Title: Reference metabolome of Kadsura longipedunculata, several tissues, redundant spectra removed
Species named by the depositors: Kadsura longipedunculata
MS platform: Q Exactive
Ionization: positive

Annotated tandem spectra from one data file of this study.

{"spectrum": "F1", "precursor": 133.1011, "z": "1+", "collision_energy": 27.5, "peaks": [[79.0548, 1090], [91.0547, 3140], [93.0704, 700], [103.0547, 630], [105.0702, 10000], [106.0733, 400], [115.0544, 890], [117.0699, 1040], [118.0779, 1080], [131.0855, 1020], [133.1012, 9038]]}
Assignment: Composition C10H13+; not identified further. Confidence 1.00.
Peak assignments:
79.0548: C6H7+ (C4H6 lost)
91.0547: C7H7+ (C3H6 lost)
93.0704: C7H9+ (C3H4 lost)
103.0547: C8H7+ (C2H6 lost)
105.0702: C8H9+ (C2H4 lost)
117.0699: C9H9+ (CH4 lost)
118.0779: C9H10+•
133.1012: C10H13+ (precursor)

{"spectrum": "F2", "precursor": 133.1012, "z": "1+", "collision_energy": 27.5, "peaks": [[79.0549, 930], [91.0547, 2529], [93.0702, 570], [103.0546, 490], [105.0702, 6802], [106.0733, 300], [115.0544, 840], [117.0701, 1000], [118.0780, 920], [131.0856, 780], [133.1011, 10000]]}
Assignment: Composition C10H13+; not identified further. Confidence 1.00.
Peak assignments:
79.0549: C6H7+ (C4H6 lost)
91.0547: C7H7+ (C3H6 lost)
93.0702: C7H9+ (C3H4 lost)
103.0546: C8H7+ (C2H6 lost)
105.0702: C8H9+ (C2H4 lost)
117.0701: C9H9+ (CH4 lost)
118.0780: C9H10+•
133.1011: C10H13+ (precursor)

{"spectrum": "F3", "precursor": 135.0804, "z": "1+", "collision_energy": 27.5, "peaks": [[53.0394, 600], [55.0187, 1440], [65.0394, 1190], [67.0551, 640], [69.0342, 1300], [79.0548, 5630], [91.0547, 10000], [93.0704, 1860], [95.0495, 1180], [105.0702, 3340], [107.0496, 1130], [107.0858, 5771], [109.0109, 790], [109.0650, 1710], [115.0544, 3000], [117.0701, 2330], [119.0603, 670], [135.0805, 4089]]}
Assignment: Composition C9H11O+; not identified further. Confidence 1.00.
Peak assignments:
53.0394: C4H5+ (C5H6O lost)
55.0187: C3H3O+ (C6H8 lost)
65.0394: C5H5+ (C4H6O lost)
67.0551: C5H7+ (C4H4O lost)
69.0342: C4H5O+ (C5H6 lost)
79.0548: C6H7+ (C3H4O lost)
91.0547: C7H7+ (C2H4O lost)
93.0704: C7H9+ (C2H2O lost)
95.0495: C6H7O+ (C3H4 lost)
105.0702: C8H9+ (CH2O lost)
107.0496: C7H7O+ (C2H4 lost)
107.0858: C8H11+ (CO lost)
109.0650: C7H9O+ (C2H2 lost)
117.0701: C9H9+ (H2O lost)
135.0805: C9H11O+ (precursor)

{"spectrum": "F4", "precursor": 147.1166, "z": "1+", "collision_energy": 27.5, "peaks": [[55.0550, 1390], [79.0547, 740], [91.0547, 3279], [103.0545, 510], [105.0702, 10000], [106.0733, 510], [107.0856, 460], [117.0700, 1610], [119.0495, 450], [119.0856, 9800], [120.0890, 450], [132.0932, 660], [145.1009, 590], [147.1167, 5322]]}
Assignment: Composition C11H15+; not identified further. Confidence 1.00.
Peak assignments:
55.0550: C4H7+ (C7H8 lost)
79.0547: C6H7+ (C5H8 lost)
91.0547: C7H7+ (C4H8 lost)
103.0545: C8H7+ (C3H8 lost)
105.0702: C8H9+ (C3H6 lost)
107.0856: C8H11+ (C3H4 lost)
117.0700: C9H9+ (C2H6 lost)
119.0856: C9H11+ (C2H4 lost)
147.1167: C11H15+ (precursor)

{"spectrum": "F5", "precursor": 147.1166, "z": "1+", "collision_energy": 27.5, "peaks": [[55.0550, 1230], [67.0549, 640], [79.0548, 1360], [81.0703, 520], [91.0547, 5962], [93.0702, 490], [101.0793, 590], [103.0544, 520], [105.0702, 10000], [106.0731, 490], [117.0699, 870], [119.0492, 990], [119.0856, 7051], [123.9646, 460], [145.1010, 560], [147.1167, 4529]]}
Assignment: Composition C11H15+; not identified further. Confidence 1.00.
Peak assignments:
55.0550: C4H7+ (C7H8 lost)
67.0549: C5H7+ (C6H8 lost)
79.0548: C6H7+ (C5H8 lost)
81.0703: C6H9+ (C5H6 lost)
91.0547: C7H7+ (C4H8 lost)
93.0702: C7H9+ (C4H6 lost)
103.0544: C8H7+ (C3H8 lost)
105.0702: C8H9+ (C3H6 lost)
117.0699: C9H9+ (C2H6 lost)
119.0856: C9H11+ (C2H4 lost)
147.1167: C11H15+ (precursor)

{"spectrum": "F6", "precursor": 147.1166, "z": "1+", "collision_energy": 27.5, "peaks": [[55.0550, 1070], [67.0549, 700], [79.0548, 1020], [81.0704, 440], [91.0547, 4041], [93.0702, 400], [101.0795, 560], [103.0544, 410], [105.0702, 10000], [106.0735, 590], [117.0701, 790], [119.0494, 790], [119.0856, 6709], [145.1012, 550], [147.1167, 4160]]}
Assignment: Composition C11H15+; not identified further. Confidence 1.00.
Peak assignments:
55.0550: C4H7+ (C7H8 lost)
67.0549: C5H7+ (C6H8 lost)
79.0548: C6H7+ (C5H8 lost)
81.0704: C6H9+ (C5H6 lost)
91.0547: C7H7+ (C4H8 lost)
93.0702: C7H9+ (C4H6 lost)
103.0544: C8H7+ (C3H8 lost)
105.0702: C8H9+ (C3H6 lost)
117.0701: C9H9+ (C2H6 lost)
119.0856: C9H11+ (C2H4 lost)
147.1167: C11H15+ (precursor)

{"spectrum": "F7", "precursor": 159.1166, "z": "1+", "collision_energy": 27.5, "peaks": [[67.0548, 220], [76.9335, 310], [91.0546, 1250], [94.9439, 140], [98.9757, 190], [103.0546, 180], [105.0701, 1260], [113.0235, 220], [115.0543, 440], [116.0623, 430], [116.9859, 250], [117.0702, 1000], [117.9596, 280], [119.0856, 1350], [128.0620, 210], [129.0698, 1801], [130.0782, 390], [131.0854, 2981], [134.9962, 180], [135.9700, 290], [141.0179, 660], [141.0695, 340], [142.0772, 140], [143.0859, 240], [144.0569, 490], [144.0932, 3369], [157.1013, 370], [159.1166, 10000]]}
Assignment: Composition C12H15+; not identified further. Confidence 1.00.
Peak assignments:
67.0548: C5H7+ (C7H8 lost)
91.0546: C7H7+ (C5H8 lost)
103.0546: C8H7+ (C4H8 lost)
105.0701: C8H9+ (C4H6 lost)
115.0543: C9H7+ (C3H8 lost)
116.0623: C9H8+•
117.0702: C9H9+ (C3H6 lost)
119.0856: C9H11+ (C3H4 lost)
129.0698: C10H9+ (C2H6 lost)
130.0782: C10H10+•
131.0854: C10H11+ (C2H4 lost)
143.0859: C11H11+ (CH4 lost)
144.0932: C11H12+•
159.1166: C12H15+ (precursor)

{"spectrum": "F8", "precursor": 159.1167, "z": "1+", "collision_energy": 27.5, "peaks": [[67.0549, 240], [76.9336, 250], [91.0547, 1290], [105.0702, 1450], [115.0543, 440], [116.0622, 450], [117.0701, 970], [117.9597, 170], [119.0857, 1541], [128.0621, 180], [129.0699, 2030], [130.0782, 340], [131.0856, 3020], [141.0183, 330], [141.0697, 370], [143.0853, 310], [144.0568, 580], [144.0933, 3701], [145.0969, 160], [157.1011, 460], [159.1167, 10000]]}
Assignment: Composition C12H15+; not identified further. Confidence 1.00.
Peak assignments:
67.0549: C5H7+ (C7H8 lost)
91.0547: C7H7+ (C5H8 lost)
105.0702: C8H9+ (C4H6 lost)
115.0543: C9H7+ (C3H8 lost)
116.0622: C9H8+•
117.0701: C9H9+ (C3H6 lost)
119.0857: C9H11+ (C3H4 lost)
129.0699: C10H9+ (C2H6 lost)
131.0856: C10H11+ (C2H4 lost)
143.0853: C11H11+ (CH4 lost)
144.0933: C11H12+•
159.1167: C12H15+ (precursor)

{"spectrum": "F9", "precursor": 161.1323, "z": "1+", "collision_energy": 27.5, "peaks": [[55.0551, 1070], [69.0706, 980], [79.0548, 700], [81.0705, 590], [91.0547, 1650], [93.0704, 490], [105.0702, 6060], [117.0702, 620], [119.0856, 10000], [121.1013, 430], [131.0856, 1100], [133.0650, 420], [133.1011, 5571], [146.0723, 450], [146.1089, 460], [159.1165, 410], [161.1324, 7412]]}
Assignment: Composition C12H17+; not identified further. Confidence 0.99.
Peak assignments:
55.0551: C4H7+ (C8H10 lost)
69.0706: C5H9+ (C7H8 lost)
79.0548: C6H7+ (C6H10 lost)
81.0705: C6H9+ (C6H8 lost)
91.0547: C7H7+ (C5H10 lost)
93.0704: C7H9+ (C5H8 lost)
105.0702: C8H9+ (C4H8 lost)
117.0702: C9H9+ (C3H8 lost)
119.0856: C9H11+ (C3H6 lost)
121.1013: C9H13+ (C3H4 lost)
131.0856: C10H11+ (C2H6 lost)
133.1011: C10H13+ (C2H4 lost)
161.1324: C12H17+ (precursor)

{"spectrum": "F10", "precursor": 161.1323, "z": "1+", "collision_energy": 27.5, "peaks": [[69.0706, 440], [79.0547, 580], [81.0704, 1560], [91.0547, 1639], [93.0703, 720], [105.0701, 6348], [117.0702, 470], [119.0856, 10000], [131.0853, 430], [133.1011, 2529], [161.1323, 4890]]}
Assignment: Composition C12H17+; not identified further. Confidence 0.99.
Peak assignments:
69.0706: C5H9+ (C7H8 lost)
79.0547: C6H7+ (C6H10 lost)
81.0704: C6H9+ (C6H8 lost)
91.0547: C7H7+ (C5H10 lost)
93.0703: C7H9+ (C5H8 lost)
105.0701: C8H9+ (C4H8 lost)
117.0702: C9H9+ (C3H8 lost)
119.0856: C9H11+ (C3H6 lost)
131.0853: C10H11+ (C2H6 lost)
133.1011: C10H13+ (C2H4 lost)
161.1323: C12H17+ (precursor)

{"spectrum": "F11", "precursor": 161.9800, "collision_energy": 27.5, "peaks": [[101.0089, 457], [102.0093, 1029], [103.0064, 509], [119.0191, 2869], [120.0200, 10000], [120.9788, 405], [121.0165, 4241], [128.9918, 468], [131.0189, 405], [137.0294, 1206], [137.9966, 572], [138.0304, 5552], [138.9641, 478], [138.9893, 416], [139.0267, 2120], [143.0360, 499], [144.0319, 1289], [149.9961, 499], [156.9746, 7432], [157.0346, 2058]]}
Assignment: Unassigned.

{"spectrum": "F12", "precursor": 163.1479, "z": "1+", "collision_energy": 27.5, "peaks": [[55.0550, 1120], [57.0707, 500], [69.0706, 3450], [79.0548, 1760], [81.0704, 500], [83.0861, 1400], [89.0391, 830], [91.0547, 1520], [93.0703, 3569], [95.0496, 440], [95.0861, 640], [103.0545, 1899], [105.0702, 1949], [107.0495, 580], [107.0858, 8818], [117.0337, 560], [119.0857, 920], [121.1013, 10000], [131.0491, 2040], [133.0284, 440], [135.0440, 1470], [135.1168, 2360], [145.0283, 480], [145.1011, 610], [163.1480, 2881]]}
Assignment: Composition C12H19+; not identified further. Confidence 1.00.
Peak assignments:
55.0550: C4H7+ (C8H12 lost)
57.0707: C4H9+ (C8H10 lost)
69.0706: C5H9+ (C7H10 lost)
79.0548: C6H7+ (C6H12 lost)
81.0704: C6H9+ (C6H10 lost)
83.0861: C6H11+ (C6H8 lost)
91.0547: C7H7+ (C5H12 lost)
93.0703: C7H9+ (C5H10 lost)
95.0861: C7H11+ (C5H8 lost)
105.0702: C8H9+ (C4H10 lost)
107.0858: C8H11+ (C4H8 lost)
119.0857: C9H11+ (C3H8 lost)
121.1013: C9H13+ (C3H6 lost)
135.1168: C10H15+ (C2H4 lost)
163.1480: C12H19+ (precursor)

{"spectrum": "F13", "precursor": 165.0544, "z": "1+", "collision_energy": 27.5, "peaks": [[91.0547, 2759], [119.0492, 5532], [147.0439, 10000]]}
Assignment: Composition C9H9O3+; not identified further. Class: Cinnamic acids and derivatives. Confidence 1.00.
Peak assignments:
91.0547: C7H7+ (C2H2O3 lost)
119.0492: C8H7O+ (CH2O2 lost)
147.0439: C9H7O2+ (H2O lost)

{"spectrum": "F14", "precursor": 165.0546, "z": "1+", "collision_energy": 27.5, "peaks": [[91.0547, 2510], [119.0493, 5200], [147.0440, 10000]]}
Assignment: Composition C9H9O3+; not identified further. Confidence 1.00.
Peak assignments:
91.0547: C7H7+ (C2H2O3 lost)
119.0493: C8H7O+ (CH2O2 lost)
147.0440: C9H7O2+ (H2O lost)

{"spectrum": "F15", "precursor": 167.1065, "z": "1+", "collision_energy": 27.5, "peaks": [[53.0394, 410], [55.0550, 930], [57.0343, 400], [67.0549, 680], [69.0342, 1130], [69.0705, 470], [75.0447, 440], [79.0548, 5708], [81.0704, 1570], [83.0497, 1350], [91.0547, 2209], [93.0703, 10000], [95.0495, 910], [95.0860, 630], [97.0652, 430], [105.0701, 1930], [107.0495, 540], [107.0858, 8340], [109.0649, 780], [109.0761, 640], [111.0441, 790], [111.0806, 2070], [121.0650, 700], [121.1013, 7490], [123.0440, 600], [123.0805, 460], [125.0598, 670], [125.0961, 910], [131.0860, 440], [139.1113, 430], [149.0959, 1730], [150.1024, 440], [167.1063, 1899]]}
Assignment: Ion C10H15O2+, likely [M+H]+ of C10H14O2; structure open. Confidence 0.94.
Peak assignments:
53.0394: C4H5+ (C6H10O2 lost)
55.0550: C4H7+ (C6H8O2 lost)
57.0343: C3H5O+ (C7H10O lost)
67.0549: C5H7+ (C5H8O2 lost)
69.0342: C4H5O+ (C6H10O lost)
69.0705: C5H9+ (C5H6O2 lost)
75.0447: C3H7O2+ (C7H8 lost)
79.0548: C6H7+ (C4H8O2 lost)
81.0704: C6H9+ (C4H6O2 lost)
83.0497: C5H7O+ (C5H8O lost)
91.0547: C7H7+ (C3H8O2 lost)
93.0703: C7H9+ (C3H6O2 lost)
95.0495: C6H7O+ (C4H8O lost)
95.0860: C7H11+ (C3H4O2 lost)
97.0652: C6H9O+ (C4H6O lost)
105.0701: C8H9+ (C2H6O2 lost)
107.0495: C7H7O+ (C3H8O lost)
107.0858: C8H11+ (C2H4O2 lost)
109.0649: C7H9O+ (C3H6O lost)
111.0441: C6H7O2+ (C4H8 lost)
111.0806: C7H11O+ (C3H4O lost)
121.0650: C8H9O+ (C2H6O lost)
121.1013: C9H13+ (CH2O2 lost)
123.0440: C7H7O2+ (C3H8 lost)
123.0805: C8H11O+ (C2H4O lost)
125.0598: C7H9O2+ (C3H6 lost)
125.0961: C8H13O+ (C2H2O lost)
131.0860: C10H11+ (2 H2O lost)
139.1113: C9H15O+ (CO lost)
149.0959: C10H13O+ (H2O lost)
167.1063: C10H15O2+ (precursor)
Ranked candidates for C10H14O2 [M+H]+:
Nepetalactone, CC1=COC(=O)C2C(C)CCC12 (8%)
3-propan-2-ylidene-5-prop-1-en-2-yloxolan-2-one, C=C(C)C1CC(=C(C)C)C(=O)O1 (8%)
Mintlactone, CC1=C2CCC(C)CC2OC1=O (4%)
2,4-dimethyl-3-(2-methylprop-1-enyl)-2H-furan-5-one, CC(C)=CC1=C(C)C(=O)OC1C (4%)
other (76%)

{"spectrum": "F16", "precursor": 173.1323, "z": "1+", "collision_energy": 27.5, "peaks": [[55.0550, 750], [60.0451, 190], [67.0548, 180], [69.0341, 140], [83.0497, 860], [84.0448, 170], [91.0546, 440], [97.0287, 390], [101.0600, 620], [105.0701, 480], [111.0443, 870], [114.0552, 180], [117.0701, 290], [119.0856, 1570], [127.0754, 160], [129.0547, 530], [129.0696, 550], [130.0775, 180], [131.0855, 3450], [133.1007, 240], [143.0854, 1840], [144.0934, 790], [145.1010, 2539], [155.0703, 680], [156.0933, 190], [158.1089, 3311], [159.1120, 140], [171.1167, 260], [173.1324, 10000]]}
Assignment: Composition C13H17+; not identified further. Confidence 1.00.
Peak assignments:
55.0550: C4H7+ (C9H10 lost)
67.0548: C5H7+ (C8H10 lost)
91.0546: C7H7+ (C6H10 lost)
105.0701: C8H9+ (C5H8 lost)
117.0701: C9H9+ (C4H8 lost)
119.0856: C9H11+ (C4H6 lost)
129.0696: C10H9+ (C3H8 lost)
131.0855: C10H11+ (C3H6 lost)
133.1007: C10H13+ (C3H4 lost)
143.0854: C11H11+ (C2H6 lost)
144.0934: C11H12+•
145.1010: C11H13+ (C2H4 lost)
158.1089: C12H14+•
173.1324: C13H17+ (precursor)
Ranked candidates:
1,1,6-Trimethyl-1,2-dihydronaphthalene, Cc1ccc2c(c1)C=CCC2(C)C as [M+H]+ (19%)
4,6,7-trimethyl-1,2,3,4-tetrahydronaphthalen-1-ol, Cc1cc2c(cc1C)C(O)CCC2C as [M+H-H2O]+ (9%)
2,2,4,7-tetramethyl-1,3-dihydroinden-1-ol, Cc1ccc(C)c2c1CC(C)(C)C2O as [M+H-H2O]+ (5%)
other (67%)

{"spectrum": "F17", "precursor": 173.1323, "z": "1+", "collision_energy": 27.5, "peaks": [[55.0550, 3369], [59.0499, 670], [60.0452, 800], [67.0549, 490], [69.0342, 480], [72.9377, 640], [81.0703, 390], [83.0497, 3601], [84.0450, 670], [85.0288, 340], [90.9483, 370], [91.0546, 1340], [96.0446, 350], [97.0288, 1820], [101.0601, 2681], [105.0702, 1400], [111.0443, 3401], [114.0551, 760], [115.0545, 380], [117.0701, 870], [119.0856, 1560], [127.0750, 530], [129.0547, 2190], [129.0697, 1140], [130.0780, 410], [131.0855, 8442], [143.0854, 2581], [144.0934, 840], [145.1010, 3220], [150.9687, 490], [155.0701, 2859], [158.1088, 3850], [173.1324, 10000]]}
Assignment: Composition C13H17+; not identified further. Confidence 1.00.
Peak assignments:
55.0550: C4H7+ (C9H10 lost)
67.0549: C5H7+ (C8H10 lost)
81.0703: C6H9+ (C7H8 lost)
91.0546: C7H7+ (C6H10 lost)
105.0702: C8H9+ (C5H8 lost)
115.0545: C9H7+ (C4H10 lost)
117.0701: C9H9+ (C4H8 lost)
119.0856: C9H11+ (C4H6 lost)
129.0697: C10H9+ (C3H8 lost)
131.0855: C10H11+ (C3H6 lost)
143.0854: C11H11+ (C2H6 lost)
145.1010: C11H13+ (C2H4 lost)
158.1088: C12H14+•
173.1324: C13H17+ (precursor)
Ranked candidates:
1,1,6-Trimethyl-1,2-dihydronaphthalene, Cc1ccc2c(c1)C=CCC2(C)C as [M+H]+ (19%)
4,6,7-trimethyl-1,2,3,4-tetrahydronaphthalen-1-ol, Cc1cc2c(cc1C)C(O)CCC2C as [M+H-H2O]+ (9%)
2,2,4,7-tetramethyl-1,3-dihydroinden-1-ol, Cc1ccc(C)c2c1CC(C)(C)C2O as [M+H-H2O]+ (5%)
other (67%)

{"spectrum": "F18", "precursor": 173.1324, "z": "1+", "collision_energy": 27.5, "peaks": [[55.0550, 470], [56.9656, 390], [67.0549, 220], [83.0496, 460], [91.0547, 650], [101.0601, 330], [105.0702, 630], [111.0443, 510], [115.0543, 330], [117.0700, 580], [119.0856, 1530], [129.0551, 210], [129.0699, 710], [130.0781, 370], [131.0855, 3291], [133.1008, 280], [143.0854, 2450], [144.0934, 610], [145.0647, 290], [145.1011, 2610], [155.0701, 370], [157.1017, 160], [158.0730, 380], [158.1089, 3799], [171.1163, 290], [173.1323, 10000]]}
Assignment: Composition C13H17+; not identified further. Confidence 1.00.
Peak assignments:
55.0550: C4H7+ (C9H10 lost)
67.0549: C5H7+ (C8H10 lost)
91.0547: C7H7+ (C6H10 lost)
105.0702: C8H9+ (C5H8 lost)
115.0543: C9H7+ (C4H10 lost)
117.0700: C9H9+ (C4H8 lost)
119.0856: C9H11+ (C4H6 lost)
129.0699: C10H9+ (C3H8 lost)
131.0855: C10H11+ (C3H6 lost)
133.1008: C10H13+ (C3H4 lost)
143.0854: C11H11+ (C2H6 lost)
144.0934: C11H12+•
145.1011: C11H13+ (C2H4 lost)
157.1017: C12H13+ (CH4 lost)
158.1089: C12H14+•
173.1323: C13H17+ (precursor)
